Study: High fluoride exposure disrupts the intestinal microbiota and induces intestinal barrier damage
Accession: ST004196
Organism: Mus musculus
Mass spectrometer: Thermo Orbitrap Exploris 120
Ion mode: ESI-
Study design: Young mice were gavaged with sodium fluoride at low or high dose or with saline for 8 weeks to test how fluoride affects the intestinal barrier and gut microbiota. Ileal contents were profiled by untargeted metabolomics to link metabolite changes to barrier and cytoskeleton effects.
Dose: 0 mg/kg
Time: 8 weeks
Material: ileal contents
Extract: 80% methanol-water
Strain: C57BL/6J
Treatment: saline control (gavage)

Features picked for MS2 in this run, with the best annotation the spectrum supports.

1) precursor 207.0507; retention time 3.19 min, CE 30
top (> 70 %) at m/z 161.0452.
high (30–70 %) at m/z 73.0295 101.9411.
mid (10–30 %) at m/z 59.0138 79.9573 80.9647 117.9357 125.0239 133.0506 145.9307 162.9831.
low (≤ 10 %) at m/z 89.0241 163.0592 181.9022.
Composition C7H11O7-; not identified further.
Peak formulas, by exact mass: 161.0452 C6H9O5- (loss of CH2O2); 133.0506 C5H9O4- (loss of C2H2O3); 125.0239 C6H5O3- (loss of CH6O4); 89.0241 C3H5O3-; 73.0295 C3H5O2-; 59.0138 C2H3O2-

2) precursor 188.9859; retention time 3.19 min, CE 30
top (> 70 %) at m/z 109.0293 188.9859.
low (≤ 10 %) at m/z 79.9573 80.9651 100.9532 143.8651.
C6H5O5S-; most likely C6H6O5S as [M-H]-. No structure assigned.
Structure candidates for C6H6O5S [M-H]-, most likely first: 0.33 Pyrocatechol sulfate, O=S(=O)(O)Oc1ccccc1O; 0.05 Quinol sulfate, O=S(=O)(O)Oc1ccc(O)cc1; 0.62 other
Peak formulas, by exact mass: 188.9859 C6H5O5S- (precursor); 109.0293 C6H5O2- (loss of SO3); 80.9651 HO3S-

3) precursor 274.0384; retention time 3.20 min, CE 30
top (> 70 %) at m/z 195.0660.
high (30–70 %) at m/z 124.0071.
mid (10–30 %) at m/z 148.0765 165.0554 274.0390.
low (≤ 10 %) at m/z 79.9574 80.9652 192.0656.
Tentative composition C10H12NO6S-.
Peak formulas, by exact mass: 274.0390 C10H12NO6S- (precursor); 195.0660 C10H11O4- (loss of HNO2S); 192.0656 C10H10NO3- (loss of H2O3S); 165.0554 C9H9O3-; 148.0765 C9H10NO-; 124.0071 C2H6NO3S-; 80.9652 HO3S-

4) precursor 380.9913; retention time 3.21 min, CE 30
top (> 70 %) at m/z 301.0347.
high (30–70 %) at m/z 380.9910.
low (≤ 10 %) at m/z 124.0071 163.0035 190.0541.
C15H9O10S-; most likely C15H10O10S as [M-H]-. No structure assigned.
Structure candidates for C15H10O10S [M-H]-, most likely first: 0.22 Quercetin 3-O-sulfate, O=c1c(OS(=O)(=O)O)c(-c2ccc(O)c(O)c2)oc2cc(O)cc(O)c12; 0.78 other
Peak formulas, by exact mass: 380.9910 C15H9O10S- (precursor); 301.0347 C15H9O7- (loss of SO3)

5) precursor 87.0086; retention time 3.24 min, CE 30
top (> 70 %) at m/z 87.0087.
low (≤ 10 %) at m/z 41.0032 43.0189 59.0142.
Composition C3H3O3-; not identified further. Possibly formed in the source.
Peak formulas, by exact mass: 87.0087 C3H3O3- (precursor); 59.0142 C2H3O2- (loss of CO); 43.0189 C2H3O- (loss of CO2); 41.0032 C2HO- (loss of CH2O2)

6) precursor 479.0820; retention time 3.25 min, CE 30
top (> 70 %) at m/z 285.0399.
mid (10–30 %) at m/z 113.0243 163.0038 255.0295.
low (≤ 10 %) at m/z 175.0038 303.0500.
C21H19O13-; most likely C21H20O13 as [M-H]-. No structure assigned. Likely class: Flavonoids.
Peak formulas, by exact mass: 303.0500 C15H11O7-; 285.0399 C15H9O6-; 113.0243 C5H5O3-

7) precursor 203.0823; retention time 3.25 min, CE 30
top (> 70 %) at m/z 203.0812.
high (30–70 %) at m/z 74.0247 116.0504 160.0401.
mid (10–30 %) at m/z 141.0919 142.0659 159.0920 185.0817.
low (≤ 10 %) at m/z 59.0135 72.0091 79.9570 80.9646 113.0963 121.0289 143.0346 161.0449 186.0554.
[M-H]- of C11H12N2O2. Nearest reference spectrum Tryptophan, NC(Cc1c[nH]c2ccccc12)C(=O)O; the fit is partial, so an isomer is as likely.
Peak formulas, by exact mass: 186.0554 C11H8NO2- (loss of NH3); 159.0920 C10H11N2- (loss of CO2); 142.0659 C10H8N- (loss of CH3NO2); 116.0504 C8H6N- (loss of C3H5NO2); 74.0247 C2H4NO2-; 72.0091 C2H2NO2-

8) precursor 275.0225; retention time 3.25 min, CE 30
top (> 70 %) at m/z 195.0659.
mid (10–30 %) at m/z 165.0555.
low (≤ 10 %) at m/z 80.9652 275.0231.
C10H11O7S-; most likely C10H12O7S as [M-H]-. No structure assigned.
Structure candidates for C10H12O7S [M-H]-, most likely first: 0.17 COc1cc(C(=O)CCO)ccc1OS(=O)(=O)O (in silico); 0.83 other
Peak formulas, by exact mass: 275.0231 C10H11O7S- (precursor); 195.0659 C10H11O4- (loss of SO3); 165.0555 C9H9O3-; 80.9652 HO3S-
